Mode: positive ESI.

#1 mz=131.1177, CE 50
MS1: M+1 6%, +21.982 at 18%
131.118 -- 30 = C6H15N2O+ precursor, 114.092 -- 42 = C6H12NO+ (NH3 lost), 105.044 -- 10, 103.054 -- 20, 86.096 -- 100 = C5H12N+ (CH3NO lost), 85.047 -- 12, 69.070 -- 54 = C5H9+ (CH6N2O lost), 58.029 -- 26 = C2H4NO+ (C4H11N lost), 46.029 -- 27 = CH4NO+ (C5H11N lost)
Call: Likely formula C6H14N2O ([M+H]+, ion C6H15N2O+). Class: Carboxylic acids and derivatives. (p = 0.96). tR 685 s.
Candidates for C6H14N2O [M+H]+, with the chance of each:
N-(5-aminopentyl)formamide, NCCCCCNC=O: 0.45
not listed: 0.55

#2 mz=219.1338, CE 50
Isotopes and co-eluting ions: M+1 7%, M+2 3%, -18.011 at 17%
86.096 -- 77 = C5H12N+, 84.045 -- 41 = C4H6NO+, 74.060 -- 100 = C3H8NO+, 72.081 -- 34 = C4H10N+, 60.044 -- 70 = C2H6NO+
Call: Likely formula C9H18N2O4 ([M+H]+, ion C9H19N2O4+). Class: Carboxylic acids and derivatives. (p = 0.99). tR 685 s.

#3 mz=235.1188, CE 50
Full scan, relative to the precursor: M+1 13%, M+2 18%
235.119 -- 57 = C11H15N4O2+ precursor, 110.071 -- 100 = C5H8N3+ histidine immonium, 82.053 -- 19, 74.031 -- 18, 70.065 -- 43 = C4H8N+ pyrrolinium (proline/pyrrolidine immonium)
Call: [M+H]+ of C11H14N4O2: Cyclo(his-pro), O=C1C(Cc2cnc[nH]2)N=C(O)C2CCCN12. (p = 0.96). tR 686 s.
Candidates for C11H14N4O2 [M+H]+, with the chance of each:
Cyclo(his-pro), O=C1C(Cc2cnc[nH]2)N=C(O)C2CCCN12: 0.96
not listed: 0.04

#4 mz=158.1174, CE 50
158.117 -- 25 = C8H16NO2+ precursor, 152.927 -- 19, 148.930 -- 17, 113.934 -- 16, 112.112 -- 100 = C7H14N+ (CH2O2 lost), 112.086 -- 19, 56.050 -- 24 = C3H6N+
Call: Ion formula C8H16NO2+; adduct and structure open. Class: Carboxylic acids and derivatives. (p = 0.98). tR 686 s.

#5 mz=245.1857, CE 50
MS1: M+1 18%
190.979 -- 8, 135.092 -- 8, 107.077 -- 8, 105.130 -- 8, 98.060 -- 9 = C5H8NO+, 86.096 -- 100 = C5H12N+, 70.065 -- 22 = C4H8N+
Call: Ion formula C12H25N2O3+; adduct and structure open. (p = 0.97). tR 686 s.

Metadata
Species: Escherichia coli
Mass spectrometer: Thermo Orbitrap Exploris 240
Material: culture supernatant
Dose: 4x MIC
Time: 4 h
Strain: clinical isolate
Title: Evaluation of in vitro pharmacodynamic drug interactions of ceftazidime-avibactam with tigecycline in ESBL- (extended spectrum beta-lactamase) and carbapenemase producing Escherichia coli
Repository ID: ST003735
